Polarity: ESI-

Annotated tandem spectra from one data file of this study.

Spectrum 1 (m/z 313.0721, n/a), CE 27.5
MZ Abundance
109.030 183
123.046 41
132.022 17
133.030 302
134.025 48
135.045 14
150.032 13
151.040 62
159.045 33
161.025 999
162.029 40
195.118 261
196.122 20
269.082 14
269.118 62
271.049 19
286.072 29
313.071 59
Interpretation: The ion is C17H13O6-.
Assigned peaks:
109.030: C6H5O2-
123.046: C7H7O2-
133.030: C8H5O2-
151.040: C8H7O3-
161.025: C9H5O3-
313.071: C17H13O6- (precursor)

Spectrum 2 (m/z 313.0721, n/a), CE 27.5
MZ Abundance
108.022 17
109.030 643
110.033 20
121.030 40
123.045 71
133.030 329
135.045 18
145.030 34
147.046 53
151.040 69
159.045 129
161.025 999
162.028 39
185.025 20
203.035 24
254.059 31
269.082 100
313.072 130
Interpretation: The ion is C17H13O6-.
Assigned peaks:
109.030: C6H5O2-
121.030: C7H5O2-
123.045: C7H7O2-
133.030: C8H5O2-
147.046: C9H7O2-
151.040: C8H7O3-
159.045: C10H7O2-
161.025: C9H5O3-
269.082: C16H13O4- (CO2 lost)
313.072: C17H13O6- (precursor)

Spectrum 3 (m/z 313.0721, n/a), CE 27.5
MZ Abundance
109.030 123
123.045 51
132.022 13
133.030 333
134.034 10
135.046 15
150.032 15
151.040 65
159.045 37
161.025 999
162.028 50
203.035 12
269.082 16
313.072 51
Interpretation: The ion is C17H13O6-.
Assigned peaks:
109.030: C6H5O2-
123.045: C7H7O2-
133.030: C8H5O2-
151.040: C8H7O3-
161.025: C9H5O3-
313.072: C17H13O6- (precursor)

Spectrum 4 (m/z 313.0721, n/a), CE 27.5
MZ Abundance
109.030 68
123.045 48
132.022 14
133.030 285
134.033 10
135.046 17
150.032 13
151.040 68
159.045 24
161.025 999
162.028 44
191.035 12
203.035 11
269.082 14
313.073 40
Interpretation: The ion is C17H13O6-.
Assigned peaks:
109.030: C6H5O2-
123.045: C7H7O2-
133.030: C8H5O2-
151.040: C8H7O3-
161.025: C9H5O3-
313.073: C17H13O6- (precursor)

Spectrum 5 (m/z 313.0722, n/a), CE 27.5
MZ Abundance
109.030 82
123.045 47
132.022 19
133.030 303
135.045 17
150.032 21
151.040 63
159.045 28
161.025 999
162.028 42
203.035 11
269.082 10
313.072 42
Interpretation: The ion is C17H13O6-.
Assigned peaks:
109.030: C6H5O2-
123.045: C7H7O2-
133.030: C8H5O2-
151.040: C8H7O3-
161.025: C9H5O3-
313.072: C17H13O6- (precursor)

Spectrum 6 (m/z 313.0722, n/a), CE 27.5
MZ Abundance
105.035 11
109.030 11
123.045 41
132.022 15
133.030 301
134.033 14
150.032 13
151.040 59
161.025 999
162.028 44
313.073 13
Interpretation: The ion is C17H13O6-.
Assigned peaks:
123.045: C7H7O2-
133.030: C8H5O2-
151.040: C8H7O3-
161.025: C9H5O3-
313.073: C17H13O6- (precursor)

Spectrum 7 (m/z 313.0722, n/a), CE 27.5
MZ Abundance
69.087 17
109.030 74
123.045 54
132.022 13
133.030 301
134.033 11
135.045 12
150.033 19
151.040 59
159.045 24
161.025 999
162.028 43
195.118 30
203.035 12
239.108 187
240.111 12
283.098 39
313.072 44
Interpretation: The ion is C17H13O6-.
Assigned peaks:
109.030: C6H5O2-
123.045: C7H7O2-
133.030: C8H5O2-
151.040: C8H7O3-
161.025: C9H5O3-
313.072: C17H13O6- (precursor)

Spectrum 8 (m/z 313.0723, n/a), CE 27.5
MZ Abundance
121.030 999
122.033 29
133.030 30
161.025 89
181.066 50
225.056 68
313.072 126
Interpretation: The ion is C17H13O6-.
Assigned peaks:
121.030: C7H5O2-
161.025: C9H5O3-
181.066: C13H9O-
225.056: C14H9O3- (C3H4O3 lost)
313.072: C17H13O6- (precursor)

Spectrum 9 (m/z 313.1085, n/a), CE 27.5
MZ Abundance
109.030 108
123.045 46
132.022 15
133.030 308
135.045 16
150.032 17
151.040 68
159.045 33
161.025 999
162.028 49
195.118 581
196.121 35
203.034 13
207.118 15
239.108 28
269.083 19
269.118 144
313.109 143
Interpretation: The ion is C18H17O5-.
Assigned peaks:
109.030: C6H5O2-
123.045: C7H7O2-
133.030: C8H5O2-
151.040: C8H7O3-
161.025: C9H5O3-
195.118: C15H15-
269.118: C17H17O3- (CO2 lost)
313.109: C18H17O5- (precursor)

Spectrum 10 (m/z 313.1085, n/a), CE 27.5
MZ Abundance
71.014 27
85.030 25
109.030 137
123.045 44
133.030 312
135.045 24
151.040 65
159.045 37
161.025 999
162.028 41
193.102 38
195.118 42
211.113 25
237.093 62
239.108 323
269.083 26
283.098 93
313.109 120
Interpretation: The ion is C18H17O5-.
Assigned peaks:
109.030: C6H5O2-
123.045: C7H7O2-
133.030: C8H5O2-
151.040: C8H7O3-
161.025: C9H5O3-
195.118: C15H15-
237.093: C16H13O2- (C2H4O3 lost)
239.108: C16H15O2- (C2H2O3 lost)
283.098: C17H15O4- (CH2O lost)
313.109: C18H17O5- (precursor)

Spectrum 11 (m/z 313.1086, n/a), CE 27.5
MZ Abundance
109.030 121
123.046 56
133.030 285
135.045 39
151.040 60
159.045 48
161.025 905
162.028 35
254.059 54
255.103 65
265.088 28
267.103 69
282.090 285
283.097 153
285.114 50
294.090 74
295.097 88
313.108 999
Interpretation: The ion is C18H17O5-.
Assigned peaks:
109.030: C6H5O2-
123.046: C7H7O2-
133.030: C8H5O2-
135.045: C8H7O2-
151.040: C8H7O3-
159.045: C10H7O2-
161.025: C9H5O3-
255.103: C16H15O3- (C2H2O2 lost)
267.103: C17H15O3- (CH2O2 lost)
282.090: C17H14O4-•
283.097: C17H15O4- (CH2O lost)
285.114: C17H17O4- (CO lost)
295.097: C18H15O4- (H2O lost)
313.108: C18H17O5- (precursor)

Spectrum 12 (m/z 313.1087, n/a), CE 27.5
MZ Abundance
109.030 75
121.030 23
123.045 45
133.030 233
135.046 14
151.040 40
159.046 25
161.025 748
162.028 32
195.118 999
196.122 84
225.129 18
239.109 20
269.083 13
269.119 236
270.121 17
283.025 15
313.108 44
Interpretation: The ion is C18H17O5-.
Assigned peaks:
109.030: C6H5O2-
123.045: C7H7O2-
133.030: C8H5O2-
151.040: C8H7O3-
161.025: C9H5O3-
195.118: C15H15-
269.119: C17H17O3- (CO2 lost)
313.108: C18H17O5- (precursor)

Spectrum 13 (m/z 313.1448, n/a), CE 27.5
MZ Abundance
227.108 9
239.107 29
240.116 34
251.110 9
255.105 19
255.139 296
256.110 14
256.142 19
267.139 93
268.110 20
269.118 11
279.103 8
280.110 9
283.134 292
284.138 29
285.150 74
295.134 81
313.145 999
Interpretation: The ion is C19H21O4-. Likely class: Prenol lipids.
Assigned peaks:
239.107: C16H15O2- (C3H6O2 lost)
240.116: C16H16O2-•
255.139: C17H19O2- (C2H2O2 lost)
267.139: C18H19O2- (CH2O2 lost)
283.134: C18H19O3- (CH2O lost)
285.150: C18H21O3- (CO lost)
295.134: C19H19O3- (H2O lost)
313.145: C19H21O4- (precursor)

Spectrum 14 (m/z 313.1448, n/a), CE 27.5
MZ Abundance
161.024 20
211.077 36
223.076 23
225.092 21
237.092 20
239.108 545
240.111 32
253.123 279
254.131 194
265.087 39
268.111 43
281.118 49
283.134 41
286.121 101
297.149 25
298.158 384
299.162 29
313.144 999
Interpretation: The ion is C19H21O4-.
Assigned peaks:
211.077: C14H11O2-
223.076: C15H11O2- (C4H10O2 lost)
239.108: C16H15O2- (C3H6O2 lost)
253.123: C17H17O2- (C2H4O2 lost)
254.131: C17H18O2-•
265.087: C17H13O3- (C2H8O lost)
281.118: C18H17O3- (CH4O lost)
283.134: C18H19O3- (CH2O lost)
286.121: C17H18O4-•
313.144: C19H21O4- (precursor)

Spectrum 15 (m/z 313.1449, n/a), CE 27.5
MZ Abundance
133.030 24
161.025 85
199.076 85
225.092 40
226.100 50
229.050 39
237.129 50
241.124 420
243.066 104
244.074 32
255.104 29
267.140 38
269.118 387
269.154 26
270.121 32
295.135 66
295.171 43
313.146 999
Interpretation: The ion is C19H21O4-.
Assigned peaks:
133.030: C8H5O2-
161.025: C9H5O3-
199.076: C13H11O2-
225.092: C15H13O2- (C4H8O2 lost)
226.100: C15H14O2-•
229.050: C13H9O4- (C6H12 lost)
237.129: C17H17O- (C2H4O3 lost)
241.124: C16H17O2- (C3H4O2 lost)
243.066: C14H11O4- (C5H10 lost)
255.104: C16H15O3- (C3H6O lost)
267.140: C18H19O2- (CH2O2 lost)
269.118: C17H17O3- (C2H4O lost)
295.135: C19H19O3- (H2O lost)
313.146: C19H21O4- (precursor)

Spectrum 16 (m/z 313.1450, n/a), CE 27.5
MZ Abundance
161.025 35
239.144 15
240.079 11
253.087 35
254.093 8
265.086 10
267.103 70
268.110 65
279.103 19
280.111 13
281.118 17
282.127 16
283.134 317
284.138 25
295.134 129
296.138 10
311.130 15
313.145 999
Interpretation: The ion is C19H21O4-.
Assigned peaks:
161.025: C9H5O3-
239.144: C17H19O- (C2H2O3 lost)
253.087: C16H13O3- (C3H8O lost)
267.103: C17H15O3- (C2H6O lost)
268.110: C17H16O3-•
279.103: C18H15O3- (CH6O lost)
283.134: C18H19O3- (CH2O lost)
295.134: C19H19O3- (H2O lost)
313.145: C19H21O4- (precursor)

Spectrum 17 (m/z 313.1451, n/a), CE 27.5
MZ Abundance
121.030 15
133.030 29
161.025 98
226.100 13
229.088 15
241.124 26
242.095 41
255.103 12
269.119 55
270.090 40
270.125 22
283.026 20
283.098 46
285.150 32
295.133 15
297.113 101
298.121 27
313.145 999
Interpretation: The ion is C19H21O4-.
Assigned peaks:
121.030: C7H5O2-
133.030: C8H5O2-
161.025: C9H5O3-
226.100: C15H14O2-•
229.088: C14H13O3- (C5H8O lost)
241.124: C16H17O2- (C3H4O2 lost)
242.095: C15H14O3-•
255.103: C16H15O3- (C3H6O lost)
269.119: C17H17O3- (C2H4O lost)
270.090: C16H14O4-•
283.098: C17H15O4- (C2H6 lost)
285.150: C18H21O3- (CO lost)
297.113: C18H17O4- (CH4 lost)
298.121: C18H18O4-•
313.145: C19H21O4- (precursor)

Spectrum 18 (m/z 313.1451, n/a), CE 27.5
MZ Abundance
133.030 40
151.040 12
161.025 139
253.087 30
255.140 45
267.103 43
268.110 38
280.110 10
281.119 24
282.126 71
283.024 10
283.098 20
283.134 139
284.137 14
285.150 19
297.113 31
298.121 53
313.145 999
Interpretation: The ion is C19H21O4-.
Assigned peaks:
133.030: C8H5O2-
151.040: C8H7O3-
161.025: C9H5O3-
253.087: C16H13O3- (C3H8O lost)
255.140: C17H19O2- (C2H2O2 lost)
267.103: C17H15O3- (C2H6O lost)
268.110: C17H16O3-•
281.119: C18H17O3- (CH4O lost)
282.126: C18H18O3-•
283.098: C17H15O4- (C2H6 lost)
283.134: C18H19O3- (CH2O lost)
285.150: C18H21O3- (CO lost)
297.113: C18H17O4- (CH4 lost)
298.121: C18H18O4-•
313.145: C19H21O4- (precursor)

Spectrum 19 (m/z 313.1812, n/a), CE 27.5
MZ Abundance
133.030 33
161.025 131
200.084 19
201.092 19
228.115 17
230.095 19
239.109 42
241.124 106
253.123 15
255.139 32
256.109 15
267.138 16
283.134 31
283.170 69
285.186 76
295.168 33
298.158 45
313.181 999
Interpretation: The ion is C20H25O3-.
Assigned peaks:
133.030: C8H5O2-
161.025: C9H5O3-
200.084: C13H12O2-•
201.092: C13H13O2-
230.095: C14H14O3-•
239.109: C16H15O2- (C4H10O lost)
241.124: C16H17O2- (C4H8O lost)
253.123: C17H17O2- (C3H8O lost)
255.139: C17H19O2- (C3H6O lost)
283.134: C18H19O3- (C2H6 lost)
283.170: C19H23O2- (CH2O lost)
285.186: C19H25O2- (CO lost)
298.158: C19H22O3-•
313.181: C20H25O3- (precursor)

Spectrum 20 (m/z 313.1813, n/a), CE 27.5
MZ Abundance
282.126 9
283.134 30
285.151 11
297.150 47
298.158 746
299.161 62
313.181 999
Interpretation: The ion is C20H25O3-.
Assigned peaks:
283.134: C18H19O3- (C2H6 lost)
297.150: C19H21O3- (CH4 lost)
298.158: C19H22O3-•
313.181: C20H25O3- (precursor)

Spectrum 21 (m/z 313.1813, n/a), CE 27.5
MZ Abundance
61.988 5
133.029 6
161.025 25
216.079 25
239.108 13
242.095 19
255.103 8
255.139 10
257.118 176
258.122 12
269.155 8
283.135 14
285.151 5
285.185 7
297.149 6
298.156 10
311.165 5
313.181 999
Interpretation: The ion is C20H25O3-.
Assigned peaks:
161.025: C9H5O3-
216.079: C13H12O3-•
239.108: C16H15O2- (C4H10O lost)
242.095: C15H14O3-•
255.103: C16H15O3- (C4H10 lost)
255.139: C17H19O2- (C3H6O lost)
257.118: C16H17O3- (C4H8 lost)
269.155: C18H21O2- (C2H4O lost)
283.135: C18H19O3- (C2H6 lost)
313.181: C20H25O3- (precursor)

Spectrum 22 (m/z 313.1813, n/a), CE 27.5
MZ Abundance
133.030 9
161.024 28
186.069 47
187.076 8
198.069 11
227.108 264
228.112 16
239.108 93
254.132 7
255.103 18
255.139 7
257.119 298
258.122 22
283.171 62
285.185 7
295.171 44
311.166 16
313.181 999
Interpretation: The ion is C20H25O3-.
Assigned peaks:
161.024: C9H5O3-
186.069: C12H10O2-•
227.108: C15H15O2- (C5H10O lost)
239.108: C16H15O2- (C4H10O lost)
255.103: C16H15O3- (C4H10 lost)
257.119: C16H17O3- (C4H8 lost)
283.171: C19H23O2- (CH2O lost)
295.171: C20H23O2- (H2O lost)
313.181: C20H25O3- (precursor)

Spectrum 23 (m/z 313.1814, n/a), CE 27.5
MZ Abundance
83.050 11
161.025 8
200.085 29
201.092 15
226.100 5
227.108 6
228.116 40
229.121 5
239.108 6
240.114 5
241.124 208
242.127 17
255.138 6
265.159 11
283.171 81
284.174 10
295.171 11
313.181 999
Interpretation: The ion is C20H25O3-.
Assigned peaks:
83.050: C5H7O-
200.085: C13H12O2-•
201.092: C13H13O2-
228.116: C15H16O2-•
241.124: C16H17O2- (C4H8O lost)
265.159: C19H21O- (CH4O2 lost)
283.171: C19H23O2- (CH2O lost)
295.171: C20H23O2- (H2O lost)
313.181: C20H25O3- (precursor)

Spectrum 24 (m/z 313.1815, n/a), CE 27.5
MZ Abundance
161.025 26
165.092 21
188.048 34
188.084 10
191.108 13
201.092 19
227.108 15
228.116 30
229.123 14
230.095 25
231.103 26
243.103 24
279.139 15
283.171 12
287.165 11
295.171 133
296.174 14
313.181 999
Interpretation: Best ion formula, uncertain: C20H25O3-.
Assigned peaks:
161.025: C9H5O3-
165.092: C10H13O2-
188.048: C11H8O3-•
191.108: C12H15O2-
201.092: C13H13O2-
227.108: C15H15O2- (C5H10O lost)
228.116: C15H16O2-•
229.123: C15H17O2- (C5H8O lost)
230.095: C14H14O3-•
231.103: C14H15O3- (C6H10 lost)
243.103: C15H15O3- (C5H10 lost)
279.139: C19H19O2- (CH6O lost)
283.171: C19H23O2- (CH2O lost)
287.165: C18H23O3- (C2H2 lost)
295.171: C20H23O2- (H2O lost)
313.181: C20H25O3- (precursor)

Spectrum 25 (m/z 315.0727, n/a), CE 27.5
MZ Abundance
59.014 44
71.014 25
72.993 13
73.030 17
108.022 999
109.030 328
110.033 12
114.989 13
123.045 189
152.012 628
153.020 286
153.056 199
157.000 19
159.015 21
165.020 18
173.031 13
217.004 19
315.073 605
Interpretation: C13H15O9-; most likely C13H16O9 as [M-H]-. No structure assigned. Likely class: Organooxygen compounds.
Assigned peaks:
59.014: C2H3O2-
108.022: C6H4O2-•
109.030: C6H5O2-
123.045: C7H7O2-
152.012: C7H4O4-•
153.020: C7H5O4-
153.056: C8H9O3-
315.073: C13H15O9- (precursor)
Chance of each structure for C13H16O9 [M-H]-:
gentisic acid 5-O-beta-glucoside, O=C(O)c1cc(OC2OC(CO)C(O)C(O)C2O)ccc1O 15%
Protocatechuic acid 4-O-beta-glucoside, O=C(O)c1ccc(OC2OC(CO)C(O)C(O)C2O)c(O)c1 4%
2,3-dihydroxybenzoic acid 3-O-glucoside, O=C(O)c1cccc(OC2OC(CO)C(O)C(O)C2O)c1O 3%
2,5-dihydroxybenzoic acid 2-O-glucoside, O=C(O)c1cc(O)ccc1OC1OC(CO)C(O)C(O)C1O 3%
none of these 75%

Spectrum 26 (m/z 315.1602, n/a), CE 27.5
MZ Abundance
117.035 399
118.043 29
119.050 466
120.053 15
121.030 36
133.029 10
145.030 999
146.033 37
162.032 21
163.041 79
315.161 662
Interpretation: The ion is C19H23O4-.
Assigned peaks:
117.035: C8H5O-
119.050: C8H7O-
145.030: C9H5O2-
163.041: C9H7O3-
315.161: C19H23O4- (precursor)

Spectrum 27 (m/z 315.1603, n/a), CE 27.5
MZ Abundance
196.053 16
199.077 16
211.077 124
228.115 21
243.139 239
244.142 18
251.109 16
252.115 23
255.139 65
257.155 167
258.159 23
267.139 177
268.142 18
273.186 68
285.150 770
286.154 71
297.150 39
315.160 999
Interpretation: The ion is C19H23O4-.
Assigned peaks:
211.077: C14H11O2-
243.139: C16H19O2- (C3H4O2 lost)
255.139: C17H19O2- (C2H4O2 lost)
257.155: C17H21O2- (C2H2O2 lost)
267.139: C18H19O2- (CH4O2 lost)
285.150: C18H21O3- (CH2O lost)
297.150: C19H21O3- (H2O lost)
315.160: C19H23O4- (precursor)

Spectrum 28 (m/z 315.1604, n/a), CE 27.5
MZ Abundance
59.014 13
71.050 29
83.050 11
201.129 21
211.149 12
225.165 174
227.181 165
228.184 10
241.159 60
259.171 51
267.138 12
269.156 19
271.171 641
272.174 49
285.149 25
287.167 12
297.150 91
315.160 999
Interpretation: The ion is C19H23O4-. Likely class: Prenol lipids.
Assigned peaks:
71.050: C4H7O-
225.165: C17H21- (C2H2O4 lost)
227.181: C17H23- (C2O4 lost)
241.159: C17H21O- (C2H2O3 lost)
259.171: C17H23O2- (C2O2 lost)
271.171: C18H23O2- (CO2 lost)
297.150: C19H21O3- (H2O lost)
315.160: C19H23O4- (precursor)

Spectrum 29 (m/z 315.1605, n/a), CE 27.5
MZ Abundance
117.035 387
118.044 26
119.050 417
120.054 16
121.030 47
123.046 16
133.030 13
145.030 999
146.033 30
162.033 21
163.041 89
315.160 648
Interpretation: The ion is C19H23O4-.
Assigned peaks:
117.035: C8H5O-
119.050: C8H7O-
121.030: C7H5O2-
145.030: C9H5O2-
163.041: C9H7O3-
315.160: C19H23O4- (precursor)
